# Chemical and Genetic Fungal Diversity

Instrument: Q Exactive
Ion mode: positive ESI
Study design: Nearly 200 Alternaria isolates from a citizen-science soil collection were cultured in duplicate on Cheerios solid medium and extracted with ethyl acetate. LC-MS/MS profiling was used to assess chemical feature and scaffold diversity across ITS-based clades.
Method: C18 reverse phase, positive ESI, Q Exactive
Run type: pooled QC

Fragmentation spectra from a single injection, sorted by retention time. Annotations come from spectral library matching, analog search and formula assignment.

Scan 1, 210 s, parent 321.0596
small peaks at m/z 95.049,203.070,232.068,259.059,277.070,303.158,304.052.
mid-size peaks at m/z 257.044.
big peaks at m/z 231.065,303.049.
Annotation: Likely formula C15H12O8 ([M+H]+, ion C15H13O8+). Likely class: Benzene and substituted derivatives.
Peak formulas, by exact mass: 95.049 C6H7O+ | 203.070 C12H11O3+ | 231.065 C13H11O4+ | 257.044 C14H9O5+ | 259.059 C14H11O5+ | 277.070 C14H13O6+ | 303.049 C15H11O7+
Possible structures for C15H12O8 [M+H]+ (probability): alternarian acid, COc1cc(O)c(C(=O)O)c(-c2c(C)cc(C(=O)O)oc2=O)c1, p=30% | Alternatain B, COc1cc(O)c(C(=O)O)c(-c2cc(=O)oc(C(=O)O)c2C)c1, p=7% | COc1cc(O)c(C(=O)O)c(-c2c(C)cc(=O)oc2C(=O)O)c1, p=4% | COc1cc(O)cc(-c2c(C)cc(C(=O)O)oc2=O)c1C(=O)O, p=4% | COc1cc(O)c2c(=O)oc(C(=O)O)c(C(C)=CC(=O)O)c2c1, p=3% | none of these, p=52%

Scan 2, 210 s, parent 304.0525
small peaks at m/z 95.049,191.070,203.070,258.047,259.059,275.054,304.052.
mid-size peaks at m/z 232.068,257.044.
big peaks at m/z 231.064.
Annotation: No confident match or formula.

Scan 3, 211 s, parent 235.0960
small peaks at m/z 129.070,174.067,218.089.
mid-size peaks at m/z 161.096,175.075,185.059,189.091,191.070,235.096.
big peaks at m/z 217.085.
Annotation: Ion formula C13H15O4+; adduct and structure open.
Peak formulas, by exact mass: 129.070 C10H9+ | 161.096 C11H13O+ | 174.067 C11H10O2+• | 175.075 C11H11O2+ | 185.059 C12H9O2+ | 189.091 C12H13O2+ | 191.070 C11H11O3+ | 217.085 C13H13O3+ | 235.096 C13H15O4+ (precursor)

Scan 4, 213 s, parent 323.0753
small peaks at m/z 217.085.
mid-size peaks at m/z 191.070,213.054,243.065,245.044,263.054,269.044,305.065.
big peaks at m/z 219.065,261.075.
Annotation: Ion formula C15H15O8+; adduct and structure open.
Peak formulas, by exact mass: 191.070 C11H11O3+ | 213.054 C13H9O3+ | 217.085 C13H13O3+ | 219.065 C12H11O4+ | 243.065 C14H11O4+ | 245.044 C13H9O5+ | 261.075 C14H13O5+ | 263.054 C13H11O6+ | 269.044 C15H9O5+ | 305.065 C15H13O7+

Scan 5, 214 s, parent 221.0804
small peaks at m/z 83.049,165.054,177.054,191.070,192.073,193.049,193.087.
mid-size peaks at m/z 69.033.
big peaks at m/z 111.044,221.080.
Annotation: Ion formula C12H13O4+; adduct and structure open.
Peak formulas, by exact mass: 69.033 C4H5O+ | 83.049 C5H7O+ | 111.044 C6H7O2+ | 165.054 C9H9O3+ | 177.054 C10H9O3+ | 191.070 C11H11O3+ | 193.049 C10H9O4+ | 221.080 C12H13O4+ (precursor)

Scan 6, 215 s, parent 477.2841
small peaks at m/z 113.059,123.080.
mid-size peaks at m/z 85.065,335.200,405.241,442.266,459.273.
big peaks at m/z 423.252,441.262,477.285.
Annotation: Ion formula C27H41O7+; adduct and structure open.
Peak formulas, by exact mass: 85.065 C5H9O+ | 113.059 C6H9O2+ | 123.080 C8H11O+ | 405.241 C27H33O3+ | 423.252 C27H35O4+ | 441.262 C27H37O5+ | 459.273 C27H39O6+ | 477.285 C27H41O7+ (precursor)

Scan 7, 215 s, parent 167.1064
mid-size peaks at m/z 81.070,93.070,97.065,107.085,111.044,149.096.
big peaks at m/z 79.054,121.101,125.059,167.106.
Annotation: Ion formula C10H15O2+; adduct and structure open.
Peak formulas, by exact mass: 79.054 C6H7+ | 81.070 C6H9+ | 93.070 C7H9+ | 97.065 C6H9O+ | 107.085 C8H11+ | 111.044 C6H7O2+ | 121.101 C9H13+ | 125.059 C7H9O2+ | 149.096 C10H13O+ | 167.106 C10H15O2+ (precursor)

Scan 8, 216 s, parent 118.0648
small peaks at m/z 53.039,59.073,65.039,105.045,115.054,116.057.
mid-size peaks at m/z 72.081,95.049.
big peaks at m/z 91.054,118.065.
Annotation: Ion formula C8H8N+; adduct and structure open.
Peak formulas, by exact mass: 53.039 C4H5+ | 91.054 C7H7+ | 118.065 C8H8N+ (precursor)

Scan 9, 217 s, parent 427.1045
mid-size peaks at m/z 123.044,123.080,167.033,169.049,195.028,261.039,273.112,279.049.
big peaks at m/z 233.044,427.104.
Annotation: Likely formula C19H22O9S ([M+H]+, ion C19H23O9S+).
Peak formulas, by exact mass: 123.044 C7H7O2+ | 123.080 C8H11O+ | 167.033 C8H7O4+ | 169.049 C8H9O4+ | 195.028 C9H7O5+ | 233.044 C12H9O5+ | 261.039 C13H9O6+ | 273.112 C16H17O4+ | 279.049 C13H11O7+ | 427.104 C19H23O9S+ (precursor)
Possible structures for C19H22O9S [M+H]+ (probability): Cyclosulfoxicurvularin, CC1CCCC2C(C(=O)c3c(O)cc(O)cc3CC(=O)O1)C(O)(C(=O)O)C[S+]2[O-], p=20% | none of these, p=80%

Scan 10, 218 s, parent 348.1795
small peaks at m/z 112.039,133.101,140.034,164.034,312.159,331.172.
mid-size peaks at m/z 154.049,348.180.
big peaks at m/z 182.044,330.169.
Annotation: Likely formula C19H25NO5 ([M+H]+, ion C19H26NO5+).
Peak formulas, by exact mass: 112.039 C5H6NO2+ | 133.101 C10H13+ | 140.034 C6H6NO3+ | 154.049 C7H8NO3+ | 164.034 C8H6NO3+ | 182.044 C8H8NO4+ | 312.159 C19H22NO3+ | 330.169 C19H24NO4+ | 348.180 C19H26NO5+ (precursor)

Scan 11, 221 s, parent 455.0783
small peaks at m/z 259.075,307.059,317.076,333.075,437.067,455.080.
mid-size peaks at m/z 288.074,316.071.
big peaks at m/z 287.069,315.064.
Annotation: No annotation.

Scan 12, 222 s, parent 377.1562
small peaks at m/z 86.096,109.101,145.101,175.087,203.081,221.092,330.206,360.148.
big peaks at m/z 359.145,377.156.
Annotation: Likely formula C18H26O7 ([M+Na]+, ion C18H26NaO7+).
Peak formulas, by exact mass: 109.101 C8H13+ | 145.101 C11H13+ | 359.145 C18H24NaO6+ | 377.156 C18H26NaO7+ (precursor)

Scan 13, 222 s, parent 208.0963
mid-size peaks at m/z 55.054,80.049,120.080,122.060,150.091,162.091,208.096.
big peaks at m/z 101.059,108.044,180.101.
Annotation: Ion formula C11H14NO3+; adduct and structure open.
Peak formulas, by exact mass: 55.054 C4H7+ | 80.049 C5H6N+ | 101.059 C5H9O2+ | 108.044 C6H6NO+ | 120.080 C8H10N+ | 122.060 C7H8NO+ | 150.091 C9H12NO+ | 162.091 C10H12NO+ | 180.101 C10H14NO2+ | 208.096 C11H14NO3+ (precursor)

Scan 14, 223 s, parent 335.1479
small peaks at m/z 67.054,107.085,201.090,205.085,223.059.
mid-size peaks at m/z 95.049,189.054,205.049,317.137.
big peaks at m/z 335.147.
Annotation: Ion formula C18H23O6+; adduct and structure open.
Peak formulas, by exact mass: 67.054 C5H7+ | 95.049 C6H7O+ | 107.085 C8H11+ | 189.054 C11H9O3+ | 201.090 C13H13O2+ | 205.049 C11H9O4+ | 205.085 C12H13O3+ | 223.059 C11H11O5+ | 317.137 C18H21O5+ | 335.147 C18H23O6+ (precursor)

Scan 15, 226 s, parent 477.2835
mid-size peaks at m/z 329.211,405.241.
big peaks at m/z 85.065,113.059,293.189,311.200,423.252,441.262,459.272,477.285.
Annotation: The ion is best explained as C27H41O7+.
Peak formulas, by exact mass: 85.065 C5H9O+ | 113.059 C6H9O2+ | 311.200 C21H27O2+ | 329.211 C21H29O3+ | 405.241 C27H33O3+ | 423.252 C27H35O4+ | 441.262 C27H37O5+ | 459.272 C27H39O6+ | 477.285 C27H41O7+ (precursor)

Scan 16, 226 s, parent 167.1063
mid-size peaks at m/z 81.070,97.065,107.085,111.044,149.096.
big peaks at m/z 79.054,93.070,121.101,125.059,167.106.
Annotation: Ion formula C10H15O2+; adduct and structure open. Possibly formed in the source.
Peak formulas, by exact mass: 79.054 C6H7+ | 81.070 C6H9+ | 93.070 C7H9+ | 97.065 C6H9O+ | 107.085 C8H11+ | 111.044 C6H7O2+ | 121.101 C9H13+ | 125.059 C7H9O2+ | 149.096 C10H13O+ | 167.106 C10H15O2+ (precursor)

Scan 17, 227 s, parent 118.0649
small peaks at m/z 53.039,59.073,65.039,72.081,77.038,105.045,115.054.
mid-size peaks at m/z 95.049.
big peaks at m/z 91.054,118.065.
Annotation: Ion formula C8H8N+; adduct and structure open.
Peak formulas, by exact mass: 53.039 C4H5+ | 91.054 C7H7+ | 118.065 C8H8N+ (precursor)

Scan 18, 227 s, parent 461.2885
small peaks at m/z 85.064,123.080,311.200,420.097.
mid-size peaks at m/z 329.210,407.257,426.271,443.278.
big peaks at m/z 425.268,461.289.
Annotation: Ion formula C27H41O6+; adduct and structure open. Likely class: Steroids and steroid derivatives.
Peak formulas, by exact mass: 85.064 C5H9O+ | 123.080 C8H11O+ | 311.200 C21H27O2+ | 329.210 C21H29O3+ | 407.257 C27H35O3+ | 425.268 C27H37O4+ | 443.278 C27H39O5+ | 461.289 C27H41O6+ (precursor)

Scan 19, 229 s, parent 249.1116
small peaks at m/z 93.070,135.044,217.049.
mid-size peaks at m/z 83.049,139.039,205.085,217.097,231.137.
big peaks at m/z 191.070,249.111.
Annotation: Ion formula C14H17O4+; adduct and structure open.
Peak formulas, by exact mass: 83.049 C5H7O+ | 93.070 C7H9+ | 135.044 C8H7O2+ | 139.039 C7H7O3+ | 191.070 C11H11O3+ | 205.085 C12H13O3+ | 249.111 C14H17O4+ (precursor)
Possible structures for C14H16O4 [M+H]+ (probability): nigerapyrone D, COc1cc(C=CC(C)=CC(C)=O)oc(=O)c1C, p=31% | C=C(C)Cc1ccc2c(c1O)C(=O)OC(C)(C)O2, p=6% | none of these, p=63%

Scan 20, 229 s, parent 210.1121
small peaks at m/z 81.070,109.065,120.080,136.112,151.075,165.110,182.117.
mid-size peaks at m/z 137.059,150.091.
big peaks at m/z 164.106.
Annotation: Ion formula C11H16NO3+; adduct and structure open.
Peak formulas, by exact mass: 109.065 C7H9O+ | 137.059 C8H9O2+ | 150.091 C9H12NO+ | 151.075 C9H11O2+ | 164.106 C10H14NO+ | 182.117 C10H16NO2+

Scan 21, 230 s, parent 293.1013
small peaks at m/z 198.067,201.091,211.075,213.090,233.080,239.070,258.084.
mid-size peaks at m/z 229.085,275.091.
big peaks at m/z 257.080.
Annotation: Altenuene, C15H16O6, [M+H]+, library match (level 2). SMILES COc1cc(O)c2c(c1)C1=CC(O)C(O)CC1(C)OC2=O Regioisomers cannot be ruled out by MS2. Belongs to Organoheterocyclic compounds > Benzopyrans.
Peak formulas, by exact mass: 201.091 C13H13O2+ | 211.075 C14H11O2+ | 213.090 C14H13O2+ | 229.085 C14H13O3+ | 239.070 C15H11O3+ | 257.080 C15H13O4+ | 275.091 C15H15O5+

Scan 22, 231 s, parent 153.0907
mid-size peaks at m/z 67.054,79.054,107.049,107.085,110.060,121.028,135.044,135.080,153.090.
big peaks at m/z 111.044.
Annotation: Ion formula C9H13O2+; adduct and structure open. Possibly formed in the source.
Peak formulas, by exact mass: 67.054 C5H7+ | 79.054 C6H7+ | 107.049 C7H7O+ | 107.085 C8H11+ | 111.044 C6H7O2+ | 135.080 C9H11O+ | 153.090 C9H13O2+ (precursor)

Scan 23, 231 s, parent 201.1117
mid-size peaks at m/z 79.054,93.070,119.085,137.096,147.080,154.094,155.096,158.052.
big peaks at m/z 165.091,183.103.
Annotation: Likely formula C10H16O4 ([M+H]+, ion C10H17O4+).
Peak formulas, by exact mass: 79.054 C6H7+ | 93.070 C7H9+ | 119.085 C9H11+ | 137.096 C9H13O+ | 147.080 C10H11O+ | 165.091 C10H13O2+

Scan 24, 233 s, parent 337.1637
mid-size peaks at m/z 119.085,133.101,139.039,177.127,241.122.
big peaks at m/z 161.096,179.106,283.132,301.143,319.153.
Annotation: Likely formula C18H24O6 ([M+H]+, ion C18H25O6+).
Peak formulas, by exact mass: 119.085 C9H11+ | 133.101 C10H13+ | 139.039 C7H7O3+ | 161.096 C11H13O+ | 177.127 C12H17O+ | 179.106 C11H15O2+ | 241.122 C16H17O2+ | 283.132 C18H19O3+ | 301.143 C18H21O4+ | 319.153 C18H23O5+
Possible structures for C18H24O6 [M+H]+ (probability): Dihydrotetrodecamycin, CC1OC(=O)C2=C1OC1C(O)C3(O)CCCCC3C(C)(C2=O)C1C, p=5% | CC(CCC(=O)O)C1=CCC2(C)OC3=C(CC12)C(=O)C(O)CC3O (in silico), p=3% | none of these, p=92%

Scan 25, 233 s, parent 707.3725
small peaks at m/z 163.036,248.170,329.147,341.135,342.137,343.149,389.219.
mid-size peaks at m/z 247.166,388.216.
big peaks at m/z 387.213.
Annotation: Unassigned.

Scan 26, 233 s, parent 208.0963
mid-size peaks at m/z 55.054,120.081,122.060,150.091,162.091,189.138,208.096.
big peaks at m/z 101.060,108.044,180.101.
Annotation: Ion formula C11H14NO3+; adduct and structure open.
Peak formulas, by exact mass: 55.054 C4H7+ | 101.060 C5H9O2+ | 108.044 C6H6NO+ | 120.081 C8H10N+ | 122.060 C7H8NO+ | 150.091 C9H12NO+ | 162.091 C10H12NO+ | 180.101 C10H14NO2+ | 208.096 C11H14NO3+ (precursor)
Possible structures (probability): 5-[2-formyl-5-(hydroxymethyl)pyrrol-1-yl]pentanoic acid, O=Cc1ccc(CO)n1CCCCC(=O)O as [M+H-H2O]+ (in silico), p=6% | CC(C)C1C(=O)OCc2ccc(C=O)n21 as [M+H]+, p=6% | CC(CC(=O)O)Cn1c(C=O)ccc1CO as [M+H-H2O]+ (in silico), p=3% | none of these, p=85%

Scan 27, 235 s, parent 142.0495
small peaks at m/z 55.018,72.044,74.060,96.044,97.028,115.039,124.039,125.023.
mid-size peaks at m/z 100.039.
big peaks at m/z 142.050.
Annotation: Likely formula C6H7NO3 ([M+H]+, ion C6H8NO3+).
Peak formulas, by exact mass: 55.018 C3H3O+ | 72.044 C3H6NO+ | 96.044 C5H6NO+ | 97.028 C5H5O2+ | 100.039 C4H6NO2+ | 115.039 C5H7O3+ | 124.039 C6H6NO2+ | 125.023 C6H5O3+ | 142.050 C6H8NO3+ (precursor)
Possible structures for C6H7NO3 [M+H]+ (probability): azepane-2,4,5-trione, O=C1CC(=O)C(=O)CCN1, p=6% | 4-acetyl-3-hydroxy-1,2-dihydropyrrol-5-one, CC(=O)C1=C(O)CNC1=O, p=4% | 4-hydroxy-6-oxo-2,3-dihydro-1H-pyridine-5-carbaldehyde, O=CC1=C(O)CCNC1=O, p=3% | 3-acetyl-4-hydroxy-1,2-dihydropyrrol-5-one, CC(=O)C1=C(O)C(=O)NC1, p=3% | none of these, p=84%

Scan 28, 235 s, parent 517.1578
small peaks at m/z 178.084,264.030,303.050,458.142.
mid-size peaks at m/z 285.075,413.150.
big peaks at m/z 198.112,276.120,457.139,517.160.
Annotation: Unassigned.

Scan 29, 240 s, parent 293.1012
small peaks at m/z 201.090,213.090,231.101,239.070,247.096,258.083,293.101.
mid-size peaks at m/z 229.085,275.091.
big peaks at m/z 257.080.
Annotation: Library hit: Altenuene; C15H16O6; [M+H]+; COc1cc(O)c2c(c1)C1=CC(O)C(O)CC1(C)OC2=O. A positional isomer or stereoisomer could give the same spectrum. (Organoheterocyclic compounds / Benzopyrans).
Peak formulas, by exact mass: 201.090 C13H13O2+ | 213.090 C14H13O2+ | 229.085 C14H13O3+ | 231.101 C14H15O3+ | 239.070 C15H11O3+ | 247.096 C14H15O4+ | 257.080 C15H13O4+ | 275.091 C15H15O5+ | 293.101 C15H17O6+ (precursor)

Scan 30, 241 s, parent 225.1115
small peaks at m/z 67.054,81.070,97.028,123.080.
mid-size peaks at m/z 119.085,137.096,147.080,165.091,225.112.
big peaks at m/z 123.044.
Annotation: Ion formula C12H17O4+; adduct and structure open.
Peak formulas, by exact mass: 67.054 C5H7+ | 81.070 C6H9+ | 97.028 C5H5O2+ | 119.085 C9H11+ | 123.044 C7H7O2+ | 123.080 C8H11O+ | 137.096 C9H13O+ | 147.080 C10H11O+ | 165.091 C10H13O2+ | 225.112 C12H17O4+ (precursor)

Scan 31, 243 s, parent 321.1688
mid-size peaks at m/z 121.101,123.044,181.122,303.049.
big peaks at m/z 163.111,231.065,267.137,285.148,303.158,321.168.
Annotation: Level 4: C18H24O5 | [M+H]+.
Peak formulas, by exact mass: 121.101 C9H13+ | 123.044 C7H7O2+ | 163.111 C11H15O+ | 181.122 C11H17O2+ | 267.137 C18H19O2+ | 285.148 C18H21O3+ | 303.158 C18H23O4+ | 321.168 C18H25O5+ (precursor)

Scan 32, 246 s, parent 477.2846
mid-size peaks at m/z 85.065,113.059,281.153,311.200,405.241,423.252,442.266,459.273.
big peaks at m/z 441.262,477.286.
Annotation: Ion formula C27H41O7+; adduct and structure open.
Peak formulas, by exact mass: 85.065 C5H9O+ | 113.059 C6H9O2+ | 311.200 C21H27O2+ | 405.241 C27H33O3+ | 423.252 C27H35O4+ | 441.262 C27H37O5+ | 459.273 C27H39O6+ | 477.286 C27H41O7+ (precursor)

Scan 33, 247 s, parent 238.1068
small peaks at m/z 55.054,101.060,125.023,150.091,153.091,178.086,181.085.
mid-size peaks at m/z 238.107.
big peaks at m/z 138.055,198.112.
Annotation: Ion formula C12H16NO4+; adduct and structure open.
Peak formulas, by exact mass: 55.054 C4H7+ | 101.060 C5H9O2+ | 125.023 C6H5O3+ | 138.055 C7H8NO2+ | 150.091 C9H12NO+ | 153.091 C9H13O2+ | 178.086 C10H12NO2+ | 181.085 C10H13O3+ | 238.107 C12H16NO4+ (precursor)

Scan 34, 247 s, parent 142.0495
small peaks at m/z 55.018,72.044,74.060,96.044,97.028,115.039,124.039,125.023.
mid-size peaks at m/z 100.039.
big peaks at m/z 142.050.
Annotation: Likely formula C6H7NO3 ([M+H]+, ion C6H8NO3+).
Peak formulas, by exact mass: 55.018 C3H3O+ | 72.044 C3H6NO+ | 96.044 C5H6NO+ | 97.028 C5H5O2+ | 100.039 C4H6NO2+ | 115.039 C5H7O3+ | 124.039 C6H6NO2+ | 125.023 C6H5O3+ | 142.050 C6H8NO3+ (precursor)
Possible structures for C6H7NO3 [M+H]+ (probability): azepane-2,4,5-trione, O=C1CC(=O)C(=O)CCN1, p=6% | 4-acetyl-3-hydroxy-1,2-dihydropyrrol-5-one, CC(=O)C1=C(O)CNC1=O, p=4% | 4-hydroxy-6-oxo-2,3-dihydro-1H-pyridine-5-carbaldehyde, O=CC1=C(O)CCNC1=O, p=3% | 3-acetyl-4-hydroxy-1,2-dihydropyrrol-5-one, CC(=O)C1=C(O)C(=O)NC1, p=3% | none of these, p=84%

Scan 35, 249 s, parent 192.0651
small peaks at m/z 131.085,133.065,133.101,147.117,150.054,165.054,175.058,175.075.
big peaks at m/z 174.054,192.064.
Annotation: Ion formula C10H10NO3+; adduct and structure open.
Peak formulas, by exact mass: 165.054 C9H9O3+ | 174.054 C10H8NO2+ | 192.064 C10H10NO3+ (precursor)

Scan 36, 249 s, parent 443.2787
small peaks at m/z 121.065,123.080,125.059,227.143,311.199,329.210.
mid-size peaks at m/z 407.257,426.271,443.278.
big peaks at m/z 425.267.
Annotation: Ion formula C27H39O5+; adduct and structure open.
Peak formulas, by exact mass: 121.065 C8H9O+ | 123.080 C8H11O+ | 125.059 C7H9O2+ | 227.143 C16H19O+ | 311.199 C21H27O2+ | 329.210 C21H29O3+ | 407.257 C27H35O3+ | 425.267 C27H37O4+ | 443.278 C27H39O5+ (precursor)

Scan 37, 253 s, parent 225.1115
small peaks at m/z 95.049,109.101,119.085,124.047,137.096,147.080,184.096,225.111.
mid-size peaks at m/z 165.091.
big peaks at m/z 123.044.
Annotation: Ion formula C12H17O4+; adduct and structure open.
Peak formulas, by exact mass: 119.085 C9H11+ | 123.044 C7H7O2+ | 137.096 C9H13O+ | 147.080 C10H11O+ | 165.091 C10H13O2+ | 225.111 C12H17O4+ (precursor)

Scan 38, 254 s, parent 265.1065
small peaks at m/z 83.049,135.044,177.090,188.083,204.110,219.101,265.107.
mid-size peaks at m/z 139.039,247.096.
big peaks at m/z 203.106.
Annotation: Ion formula C14H17O5+; adduct and structure open.
Peak formulas, by exact mass: 83.049 C5H7O+ | 135.044 C8H7O2+ | 139.039 C7H7O3+ | 203.106 C13H15O2+ | 247.096 C14H15O4+ | 265.107 C14H17O5+ (precursor)
